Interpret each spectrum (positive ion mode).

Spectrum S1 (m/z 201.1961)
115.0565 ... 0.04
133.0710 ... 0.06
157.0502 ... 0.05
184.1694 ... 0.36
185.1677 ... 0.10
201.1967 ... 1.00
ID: Ion C11H25N2O+, likely [M+H]+ of C11H24N2O; structure open. Estimated probability 0.94. Elutes at 3.1 min.
Peak formulas, by exact mass: 184.1694 C11H22NO+ (NH3 lost) | 201.1967 C11H25N2O+ precursor
Chance of each structure for C11H24N2O [M+H]+: N-(3-aminopropyl)octanamide, CCCCCCCC(=O)NCCCN 0.09 | putrescine-C7:0, CCCCCCC(=O)NCCCCN (in silico) 0.09 | not listed 0.82

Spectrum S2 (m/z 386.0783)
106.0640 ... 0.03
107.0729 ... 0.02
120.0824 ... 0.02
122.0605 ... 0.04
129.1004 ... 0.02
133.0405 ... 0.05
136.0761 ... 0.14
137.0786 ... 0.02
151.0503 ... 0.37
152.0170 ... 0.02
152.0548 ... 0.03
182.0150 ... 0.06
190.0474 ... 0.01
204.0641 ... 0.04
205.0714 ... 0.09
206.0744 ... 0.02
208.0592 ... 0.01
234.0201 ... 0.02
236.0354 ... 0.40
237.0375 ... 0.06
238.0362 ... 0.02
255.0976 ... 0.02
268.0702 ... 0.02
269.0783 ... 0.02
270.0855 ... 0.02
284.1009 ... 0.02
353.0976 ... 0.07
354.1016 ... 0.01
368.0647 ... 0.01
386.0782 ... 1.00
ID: Ion C16H15F3N3O3S+, likely [M+H]+ of C16H14F3N3O3S; structure open. Estimated probability 0.98. Elutes at 3.7 min.
Peak formulas, by exact mass: 106.0640 C7H8N+ | 205.0714 C9H10F3NO+• | 236.0354 C9H9F3NOS+ | 284.1009 C13H13F3N3O+ | 353.0976 C16H14F3N3O3+• | 386.0782 C16H15F3N3O3S+ precursor
Chance of each structure for C16H14F3N3O3S [M+H]+: Cc1c(OCC(F)(F)F)ccnc1CS(=O)c1nc2ccc(O)cc2[nH]1 0.15 | Cc1c(OCC(F)(F)F)ccnc1CSc1nc2c(O)cc(O)cc2[nH]1 (in silico) 0.08 | not listed 0.77

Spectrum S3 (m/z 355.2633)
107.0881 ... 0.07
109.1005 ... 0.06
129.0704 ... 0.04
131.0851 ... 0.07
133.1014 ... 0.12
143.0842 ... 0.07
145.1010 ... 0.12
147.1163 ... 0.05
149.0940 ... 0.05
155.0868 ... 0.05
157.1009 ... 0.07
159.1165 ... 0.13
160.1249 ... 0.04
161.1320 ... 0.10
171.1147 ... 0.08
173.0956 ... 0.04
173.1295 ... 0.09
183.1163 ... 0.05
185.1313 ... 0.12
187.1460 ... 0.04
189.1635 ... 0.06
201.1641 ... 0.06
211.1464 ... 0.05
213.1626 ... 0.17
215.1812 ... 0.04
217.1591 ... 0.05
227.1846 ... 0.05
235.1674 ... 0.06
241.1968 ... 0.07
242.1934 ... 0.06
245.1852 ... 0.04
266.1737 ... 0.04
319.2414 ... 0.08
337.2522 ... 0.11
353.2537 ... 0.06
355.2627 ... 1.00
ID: Composition C24H35O2+; not identified further. Possibly formed in the source. Estimated probability 0.99. Elutes at 4.4 min.
Peak formulas, by exact mass: 109.1005 C8H13+ | 129.0704 C10H9+ | 131.0851 C10H11+ | 133.1014 C10H13+ | 145.1010 C11H13+ | 147.1163 C11H15+ | 157.1009 C12H13+ | 159.1165 C12H15+ | 160.1249 C12H16+• | 161.1320 C12H17+ | 173.0956 C12H13O+ | 183.1163 C14H15+ | 185.1313 C14H17+ | 189.1635 C14H21+ | 201.1641 C15H21+ | 213.1626 C16H21+ | 217.1591 C15H21O+ | 319.2414 C24H31+ (2 H2O lost) | 337.2522 C24H33O+ (H2O lost) | 355.2627 C24H35O2+ precursor

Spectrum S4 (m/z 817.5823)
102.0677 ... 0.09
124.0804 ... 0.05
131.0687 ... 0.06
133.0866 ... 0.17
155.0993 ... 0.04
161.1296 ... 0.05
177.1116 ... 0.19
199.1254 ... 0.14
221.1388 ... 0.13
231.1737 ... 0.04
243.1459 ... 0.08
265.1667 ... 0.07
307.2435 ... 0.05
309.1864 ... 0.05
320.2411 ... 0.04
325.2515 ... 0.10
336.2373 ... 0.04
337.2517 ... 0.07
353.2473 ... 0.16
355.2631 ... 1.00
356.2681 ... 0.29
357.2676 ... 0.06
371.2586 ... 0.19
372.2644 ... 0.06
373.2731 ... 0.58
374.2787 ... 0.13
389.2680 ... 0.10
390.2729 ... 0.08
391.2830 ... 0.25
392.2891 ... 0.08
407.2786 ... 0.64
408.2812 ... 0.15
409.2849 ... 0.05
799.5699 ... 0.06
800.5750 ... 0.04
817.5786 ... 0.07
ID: Composition C48H81O10+; not identified further. Estimated probability 0.99. Elutes at 4.7 min.
Peak formulas, by exact mass: 231.1737 C16H23O+ | 307.2435 C23H31+ | 309.1864 C21H25O2+ | 325.2515 C23H33O+ | 337.2517 C24H33O+ | 353.2473 C24H33O2+ | 355.2631 C24H35O2+ | 371.2586 C24H35O3+ | 373.2731 C24H37O3+ | 389.2680 C24H37O4+ | 391.2830 C24H39O4+ | 407.2786 C24H39O5+ | 799.5699 C48H79O9+ (H2O lost) | 817.5786 C48H81O10+ precursor
Chance of each structure for C24H40O5 [2M+H]+: cholic acid, CC(CCC(=O)O)C1CCC2C3C(O)CC4CC(O)CCC4(C)C3CC(O)C12C 0.24 | 3alpha,11beta,12beta-Trihydroxy-5beta-cholan-24-oic Acid, CC(CCC(=O)O)C1CCC2C3CCC4CC(O)CCC4(C)C3C(O)C(O)C12C 0.11 | 6a,12a-Dihydroxylithocholic acid, CC(CCC(=O)O)C1CCC2C3CC(O)C4CC(O)CCC4(C)C3CC(O)C12C 0.10 | Muricholic acid, CC(CCC(=O)O)C1CCC2C3C(O)C(O)C4CC(O)CCC4(C)C3CCC12C 0.07 | CC(CCC(=O)O)C1CCC2C3CCC4CC(O)CCC4(CO)C3CC(O)C12C 0.06 | not listed 0.42

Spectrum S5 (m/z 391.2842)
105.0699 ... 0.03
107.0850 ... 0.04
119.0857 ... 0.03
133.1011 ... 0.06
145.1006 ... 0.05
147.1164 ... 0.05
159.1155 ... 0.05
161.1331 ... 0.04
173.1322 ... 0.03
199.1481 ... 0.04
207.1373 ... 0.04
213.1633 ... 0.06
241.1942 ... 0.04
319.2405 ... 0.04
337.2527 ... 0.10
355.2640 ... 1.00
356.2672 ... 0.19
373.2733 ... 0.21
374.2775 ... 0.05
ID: Composition C24H39O4+; not identified further. Estimated probability 1.00. Elutes at 4.7 min.
Peak formulas, by exact mass: 133.1011 C10H13+ | 145.1006 C11H13+ | 147.1164 C11H15+ | 199.1481 C15H19+ | 213.1633 C16H21+ | 337.2527 C24H33O+ (3 H2O lost) | 355.2640 C24H35O2+ (2 H2O lost) | 373.2733 C24H37O3+ (H2O lost)

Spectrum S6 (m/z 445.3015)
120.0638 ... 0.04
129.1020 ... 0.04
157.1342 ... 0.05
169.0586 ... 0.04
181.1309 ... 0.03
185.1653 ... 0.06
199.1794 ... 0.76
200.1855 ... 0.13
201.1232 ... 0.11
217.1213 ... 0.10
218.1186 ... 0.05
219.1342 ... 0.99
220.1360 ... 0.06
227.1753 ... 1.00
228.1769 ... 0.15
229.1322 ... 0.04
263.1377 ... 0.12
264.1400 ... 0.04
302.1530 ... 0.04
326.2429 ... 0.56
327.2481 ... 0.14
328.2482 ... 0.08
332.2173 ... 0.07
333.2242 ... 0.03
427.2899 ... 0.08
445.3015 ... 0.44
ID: Ion C21H41N4O6+, likely [M+H]+ of C21H40N4O6; structure open. Estimated probability 0.98. Elutes at 3.3 min.
Peak formulas, by exact mass: 129.1020 C6H13N2O+ | 157.1342 C8H17N2O+ | 185.1653 C10H21N2O+ | 199.1794 C11H23N2O+ | 201.1232 C9H17N2O3+ | 217.1213 C14H17O2+ | 218.1186 C13H16NO2+ | 219.1342 C9H19N2O4+ | 227.1753 C12H23N2O2+ | 229.1322 C14H17N2O+ | 326.2429 C17H32N3O3+ | 332.2173 C15H30N3O5+ | 427.2899 C21H39N4O5+ (H2O lost) | 445.3015 C21H41N4O6+ precursor
Chance of each structure for C21H40N4O6 [M+H]+: CCC(C)C(NC(=O)C(N)CC(C)C)C(=O)NC(C(=O)NC(C(=O)O)C(C)O)C(C)C (in silico) 0.09 | CCC(C)C(N)C(=O)NC(CC(C)C)C(=O)NC(C(=O)NC(C(=O)O)C(C)O)C(C)C (in silico) 0.03 | CCC(C)C(N)C(=O)NC(C(=O)NC(C(=O)NC(C(=O)O)C(C)O)C(C)C)C(C)CC (in silico) 0.03 | not listed 0.85

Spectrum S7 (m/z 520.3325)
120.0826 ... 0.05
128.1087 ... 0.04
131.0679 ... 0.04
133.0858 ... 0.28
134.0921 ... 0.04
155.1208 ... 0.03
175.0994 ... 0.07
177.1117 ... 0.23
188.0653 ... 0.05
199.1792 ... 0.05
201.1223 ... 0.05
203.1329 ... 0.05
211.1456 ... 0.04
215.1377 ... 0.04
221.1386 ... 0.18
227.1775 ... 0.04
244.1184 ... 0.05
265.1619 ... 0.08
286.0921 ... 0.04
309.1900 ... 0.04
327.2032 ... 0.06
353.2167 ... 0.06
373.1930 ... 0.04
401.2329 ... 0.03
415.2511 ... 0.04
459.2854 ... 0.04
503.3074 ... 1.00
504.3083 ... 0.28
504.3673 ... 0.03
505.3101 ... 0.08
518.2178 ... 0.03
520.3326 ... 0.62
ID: Composition C22H50NO12+; not identified further. This ion alone may not settle the call. Estimated probability 0.94. Elutes at 3.6 min.
Peak formulas, by exact mass: 133.0858 C6H13O3+ | 177.1117 C8H17O4+ | 221.1386 C10H21O5+ | 244.1184 C11H18NO5+ | 503.3074 C22H47O12+ (NH3 lost) | 520.3326 C22H50NO12+ precursor

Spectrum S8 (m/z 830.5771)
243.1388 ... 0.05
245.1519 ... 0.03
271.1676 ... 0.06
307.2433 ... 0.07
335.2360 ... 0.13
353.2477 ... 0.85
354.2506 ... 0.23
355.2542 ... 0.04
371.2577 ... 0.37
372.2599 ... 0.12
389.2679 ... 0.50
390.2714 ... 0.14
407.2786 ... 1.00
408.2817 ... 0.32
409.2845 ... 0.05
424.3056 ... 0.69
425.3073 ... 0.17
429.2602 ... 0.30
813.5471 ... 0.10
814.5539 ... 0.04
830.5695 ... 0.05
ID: Composition C48H80NO10+; not identified further. This ion alone may not settle the call. Estimated probability 0.96. Elutes at 4.9 min.
Peak formulas, by exact mass: 243.1388 C16H19O2+ | 271.1676 C18H23O2+ | 307.2433 C23H31+ | 335.2360 C24H31O+ | 353.2477 C24H33O2+ | 371.2577 C24H35O3+ | 389.2679 C24H37O4+ | 407.2786 C24H39O5+ | 424.3056 C24H42NO5+ | 813.5471 C48H77O10+ (NH3 lost) | 830.5695 C48H80NO10+ precursor

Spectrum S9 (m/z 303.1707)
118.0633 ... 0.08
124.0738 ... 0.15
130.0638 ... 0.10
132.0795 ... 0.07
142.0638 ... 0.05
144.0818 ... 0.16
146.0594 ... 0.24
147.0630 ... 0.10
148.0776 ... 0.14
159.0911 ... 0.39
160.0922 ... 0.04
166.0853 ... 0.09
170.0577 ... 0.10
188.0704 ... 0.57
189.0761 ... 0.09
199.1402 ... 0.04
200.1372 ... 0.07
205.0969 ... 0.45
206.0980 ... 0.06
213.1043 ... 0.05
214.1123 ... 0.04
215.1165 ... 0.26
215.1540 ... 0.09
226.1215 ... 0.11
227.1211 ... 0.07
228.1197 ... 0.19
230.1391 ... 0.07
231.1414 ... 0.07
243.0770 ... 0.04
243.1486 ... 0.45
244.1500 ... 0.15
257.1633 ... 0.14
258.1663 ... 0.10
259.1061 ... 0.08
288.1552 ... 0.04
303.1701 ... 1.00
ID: Ion C17H23N2O3+, likely [M+H]+ of C17H22N2O3; structure open. Likely class: Carboxylic acids and derivatives. Estimated probability 0.93. Elutes at 4.9 min.
Peak formulas, by exact mass: 146.0594 C9H8NO+ | 159.0911 C10H11N2+ | 166.0853 C9H12NO2+ | 188.0704 C11H10NO2+ | 205.0969 C11H13N2O2+ (C6H10O lost) | 215.1165 C13H15N2O+ (C4H8O2 lost) | 215.1540 C14H19N2+ (C3H4O3 lost) | 226.1215 C15H16NO+ (C2H7NO2 lost) | 243.1486 C15H19N2O+ (C2H4O2 lost) | 257.1633 C16H21N2O+ (CH2O2 lost) | 259.1061 C14H15N2O3+ (C3H8 lost) | 303.1701 C17H23N2O3+ precursor
Chance of each structure for C17H22N2O3 [M+H]+: 3-(1H-indol-3-yl)-2-(2-methylpentanoylamino)propanoic acid, CCCC(C)C(=O)NC(Cc1c[nH]c2ccccc12)C(=O)O 0.11 | 2-(2-ethylbutanoylamino)-3-(1H-indol-3-yl)propanoic acid, CCC(CC)C(=O)NC(Cc1c[nH]c2ccccc12)C(=O)O 0.08 | 3-(1H-indol-3-yl)-2-(3-methylpentanoylamino)propanoic acid, CCC(C)CC(=O)NC(Cc1c[nH]c2ccccc12)C(=O)O 0.07 | 2-(hexanoylamino)-3-(1H-indol-3-yl)propanoic acid, CCCCCC(=O)NC(Cc1c[nH]c2ccccc12)C(=O)O (in silico) 0.06 | 3-(1H-indol-3-yl)-2-(4-methylpentanoylamino)propanoic acid, CC(C)CCC(=O)NC(Cc1c[nH]c2ccccc12)C(=O)O (in silico) 0.03 | not listed 0.65

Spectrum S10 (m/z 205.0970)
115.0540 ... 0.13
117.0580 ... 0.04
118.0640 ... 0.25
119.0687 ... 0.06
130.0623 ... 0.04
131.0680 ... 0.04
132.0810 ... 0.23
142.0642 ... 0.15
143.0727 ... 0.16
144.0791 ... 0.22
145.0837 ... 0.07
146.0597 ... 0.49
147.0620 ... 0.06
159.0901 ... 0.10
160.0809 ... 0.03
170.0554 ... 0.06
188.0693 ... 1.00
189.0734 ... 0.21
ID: C11H12N2O2, seen as [M+H]+. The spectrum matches Tryptophan, NC(Cc1c[nH]c2ccccc12)C(=O)O (MSI level 2). Elutes at 0.9 min.
Peak formulas, by exact mass: 115.0540 C9H7+ (C2H6N2O2 lost) | 132.0810 C9H10N+ from *Cc1c[nH]c2ccccc12 | 142.0642 C10H8N+ (CH5NO2 lost) | 143.0727 C10H9N+• | 146.0597 C9H8NO+ (C2H5NO lost) | 188.0693 C11H10NO2+ (NH3 lost)

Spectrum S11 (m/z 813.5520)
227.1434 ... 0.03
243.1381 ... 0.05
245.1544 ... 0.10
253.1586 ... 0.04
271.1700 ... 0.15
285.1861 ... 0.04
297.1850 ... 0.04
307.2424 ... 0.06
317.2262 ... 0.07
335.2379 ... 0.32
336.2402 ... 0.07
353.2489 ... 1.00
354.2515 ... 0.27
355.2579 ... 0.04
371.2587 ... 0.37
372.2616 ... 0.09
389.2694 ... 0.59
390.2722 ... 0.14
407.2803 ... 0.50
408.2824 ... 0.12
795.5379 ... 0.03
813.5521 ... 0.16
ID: Composition C48H77O10+; not identified further. Estimated probability 1.00. Elutes at 4.9 min.
Peak formulas, by exact mass: 243.1381 C16H19O2+ | 245.1544 C16H21O2+ | 253.1586 C18H21O+ | 271.1700 C18H23O2+ | 307.2424 C23H31+ | 317.2262 C24H29+ | 335.2379 C24H31O+ | 353.2489 C24H33O2+ | 371.2587 C24H35O3+ | 389.2694 C24H37O4+ | 407.2803 C24H39O5+ | 813.5521 C48H77O10+ precursor

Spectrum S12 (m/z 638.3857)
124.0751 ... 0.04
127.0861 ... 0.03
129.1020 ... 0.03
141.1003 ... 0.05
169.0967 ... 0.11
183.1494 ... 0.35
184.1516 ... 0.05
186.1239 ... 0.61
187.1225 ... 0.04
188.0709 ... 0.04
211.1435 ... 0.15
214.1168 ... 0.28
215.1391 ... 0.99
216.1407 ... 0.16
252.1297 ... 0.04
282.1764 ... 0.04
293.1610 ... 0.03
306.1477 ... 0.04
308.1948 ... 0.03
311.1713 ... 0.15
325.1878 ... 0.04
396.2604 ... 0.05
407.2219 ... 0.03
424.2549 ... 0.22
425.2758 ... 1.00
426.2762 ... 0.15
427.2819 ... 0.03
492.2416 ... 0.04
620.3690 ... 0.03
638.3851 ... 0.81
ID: Ion C30H52N7O8+, likely [M+H]+ of C30H51N7O8; structure open. Estimated probability 0.90. Elutes at 3.8 min.
Peak formulas, by exact mass: 169.0967 C8H13N2O2+ | 183.1494 C10H19N2O+ | 186.1239 C8H16N3O2+ | 187.1225 C12H15N2+ | 188.0709 C11H10NO2+ | 211.1435 C11H19N2O2+ | 214.1168 C7H14N6O2+• | 215.1391 C10H19N2O3+ | 252.1297 C7H18N5O5+ | 424.2549 C20H34N5O5+ | 425.2758 C21H37N4O5+ | 638.3851 C30H52N7O8+ precursor

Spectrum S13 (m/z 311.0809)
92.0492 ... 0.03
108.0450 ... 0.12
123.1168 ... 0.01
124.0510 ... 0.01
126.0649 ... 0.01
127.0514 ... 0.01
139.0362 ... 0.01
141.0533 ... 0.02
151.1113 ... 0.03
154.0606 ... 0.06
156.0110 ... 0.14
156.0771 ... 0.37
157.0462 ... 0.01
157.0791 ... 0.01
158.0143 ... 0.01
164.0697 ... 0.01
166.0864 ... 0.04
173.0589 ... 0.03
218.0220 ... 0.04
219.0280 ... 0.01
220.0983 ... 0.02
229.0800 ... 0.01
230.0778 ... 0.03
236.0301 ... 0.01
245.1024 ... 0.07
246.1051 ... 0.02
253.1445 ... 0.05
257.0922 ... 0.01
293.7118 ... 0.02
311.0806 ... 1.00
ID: Composition C12H15N4O4S+; not identified further. Likely class: Benzene and substituted derivatives. Estimated probability 1.00. Elutes at 4.3 min.
Peak formulas, by exact mass: 92.0492 C6H6N+ | 108.0450 C6H6NO+ | 151.1113 C10H15O+ | 154.0606 C6H8N3O2+ | 156.0110 C6H6NO2S+ | 156.0771 C6H10N3O2+ | 166.0864 C9H12NO2+ | 218.0220 C6H8N3O4S+ (C6H7N lost) | 245.1024 C12H13N4O2+ (H2O2S lost) | 311.0806 C12H15N4O4S+ precursor

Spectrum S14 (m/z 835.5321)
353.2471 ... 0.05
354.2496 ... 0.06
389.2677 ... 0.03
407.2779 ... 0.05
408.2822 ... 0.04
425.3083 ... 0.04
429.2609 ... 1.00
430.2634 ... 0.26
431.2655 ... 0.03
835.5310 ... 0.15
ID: Composition C48H76NaO10+; not identified further. Likely class: Steroids and steroid derivatives. Estimated probability 0.97. Elutes at 4.9 min.
Peak formulas, by exact mass: 353.2471 C24H33O2+ | 425.3083 C21H45O8+ | 835.5310 C48H76NaO10+ precursor

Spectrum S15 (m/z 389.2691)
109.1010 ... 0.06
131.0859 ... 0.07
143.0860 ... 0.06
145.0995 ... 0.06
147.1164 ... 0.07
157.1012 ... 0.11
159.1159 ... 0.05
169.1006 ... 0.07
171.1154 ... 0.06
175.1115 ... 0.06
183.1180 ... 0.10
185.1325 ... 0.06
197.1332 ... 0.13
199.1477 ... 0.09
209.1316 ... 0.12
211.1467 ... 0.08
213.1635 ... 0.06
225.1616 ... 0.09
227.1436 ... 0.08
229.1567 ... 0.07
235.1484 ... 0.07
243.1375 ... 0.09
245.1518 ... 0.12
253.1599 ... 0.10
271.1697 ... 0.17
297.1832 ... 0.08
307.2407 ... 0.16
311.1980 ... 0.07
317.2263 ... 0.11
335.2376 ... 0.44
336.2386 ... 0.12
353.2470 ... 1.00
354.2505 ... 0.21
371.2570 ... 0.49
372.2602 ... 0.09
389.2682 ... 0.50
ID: Composition C24H37O4+; not identified further. Estimated probability 1.00. Elutes at 5.0 min.
Peak formulas, by exact mass: 109.1010 C8H13+ | 131.0859 C10H11+ | 143.0860 C11H11+ | 147.1164 C11H15+ | 157.1012 C12H13+ | 159.1159 C12H15+ | 169.1006 C13H13+ | 175.1115 C12H15O+ | 185.1325 C14H17+ | 197.1332 C15H17+ | 199.1477 C15H19+ | 209.1316 C16H17+ | 211.1467 C16H19+ | 213.1635 C16H21+ | 227.1436 C16H19O+ | 243.1375 C16H19O2+ | 271.1697 C18H23O2+ | 307.2407 C23H31+ (CH6O4 lost) | 317.2263 C24H29+ (H8O4 lost) | 335.2376 C24H31O+ (3 H2O lost) | 353.2470 C24H33O2+ (2 H2O lost) | 371.2570 C24H35O3+ (H2O lost) | 389.2682 C24H37O4+ precursor

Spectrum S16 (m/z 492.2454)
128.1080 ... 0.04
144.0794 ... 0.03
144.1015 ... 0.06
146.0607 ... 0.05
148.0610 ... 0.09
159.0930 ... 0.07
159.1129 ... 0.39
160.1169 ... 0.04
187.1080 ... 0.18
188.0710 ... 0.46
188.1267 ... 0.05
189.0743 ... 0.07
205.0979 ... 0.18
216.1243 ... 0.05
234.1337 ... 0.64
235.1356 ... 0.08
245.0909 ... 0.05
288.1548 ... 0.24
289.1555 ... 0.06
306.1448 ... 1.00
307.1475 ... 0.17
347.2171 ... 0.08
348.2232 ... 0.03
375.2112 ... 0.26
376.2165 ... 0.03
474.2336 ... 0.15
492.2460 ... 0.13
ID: Ion C23H34N5O7+, likely [M+H]+ of C23H33N5O7; structure open. Estimated probability 0.99. Elutes at 3.6 min.
Peak formulas, by exact mass: 144.1015 C7H14NO2+ | 146.0607 C9H8NO+ | 159.1129 C7H15N2O2+ | 187.1080 C8H15N2O3+ | 188.0710 C11H10NO2+ | 205.0979 C11H13N2O2+ | 216.1243 C11H14N5+ | 245.0909 C13H13N2O3+ | 288.1548 C12H22N3O5+ | 306.1448 C15H20N3O4+ | 375.2112 C17H31N2O7+ | 474.2336 C23H32N5O6+ (H2O lost) | 492.2460 C23H34N5O7+ precursor
Chance of each structure for C23H33N5O7 [M+H]+: CC(C)C(NC(=O)C(N)CO)C(=O)NC(C(=O)NC(Cc1c[nH]c2ccccc12)C(=O)O)C(C)O (in silico) 0.13 | CC(C)C(NC(=O)C(N)CO)C(=O)NC(CCO)C(=O)NC(Cc1c[nH]c2ccccc12)C(=O)O (in silico) 0.04 | not listed 0.83

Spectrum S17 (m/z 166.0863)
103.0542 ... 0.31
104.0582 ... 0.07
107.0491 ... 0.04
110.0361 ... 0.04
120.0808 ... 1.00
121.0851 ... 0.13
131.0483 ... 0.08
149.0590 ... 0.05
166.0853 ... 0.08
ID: Phenylalanine, NC(Cc1ccccc1)C(=O)O; C9H11NO2, [M+H]+. No standard was run. Likely class: Carboxylic acids and derivatives. Estimated probability 0.92. Elutes at 0.6 min.
Peak formulas, by exact mass: 103.0542 C8H7+ (CH5NO2 lost) | 107.0491 C7H7O+ (C2H5NO lost) | 120.0808 C8H10N+ phenylalanine immonium | 131.0483 C9H7O+ (H2O + NH3 lost) | 149.0590 C9H9O2+ (NH3 lost) | 166.0853 C9H12NO2+ precursor
Chance of each structure for C9H11NO2 [M+H]+: Phenylalanine, NC(Cc1ccccc1)C(=O)O 0.92 | not listed 0.08

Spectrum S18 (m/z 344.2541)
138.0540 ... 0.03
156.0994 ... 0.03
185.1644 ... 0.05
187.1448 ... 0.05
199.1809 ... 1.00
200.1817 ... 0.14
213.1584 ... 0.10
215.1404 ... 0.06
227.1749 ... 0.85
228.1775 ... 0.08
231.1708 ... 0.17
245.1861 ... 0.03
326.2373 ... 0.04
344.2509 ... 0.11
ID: Ion C17H34N3O4+, likely [M+H]+ of C17H33N3O4; structure open. Estimated probability 0.96. Elutes at 3.5 min.
Peak formulas, by exact mass: 185.1644 C10H21N2O+ | 187.1448 C9H19N2O2+ | 199.1809 C11H23N2O+ | 213.1584 C11H21N2O2+ | 227.1749 C12H23N2O2+ | 231.1708 C11H23N2O3+ | 344.2509 C17H34N3O4+ precursor
Chance of each structure for C17H33N3O4 [M+H]+: Leu-Leu-Val, CC(C)CC(N)C(=O)NC(CC(C)C)C(=O)NC(C(=O)O)C(C)C 0.05 | Ile-Ile-Val, CCC(C)C(N)C(=O)NC(C(=O)NC(C(=O)O)C(C)C)C(C)CC 0.05 | Ile-Leu-Val, CCC(C)C(N)C(=O)NC(CC(C)C)C(=O)NC(C(=O)O)C(C)C 0.04 | Leu-Ile-Val, CCC(C)C(NC(=O)C(N)CC(C)C)C(=O)NC(C(=O)O)C(C)C 0.03 | not listed 0.83

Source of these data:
Source: Homo sapiens
Acquired on: maXis
Study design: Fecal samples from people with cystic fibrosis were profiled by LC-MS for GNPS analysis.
Clinical group: cystic fibrosis
Material: feces
Study: CF Fecal study
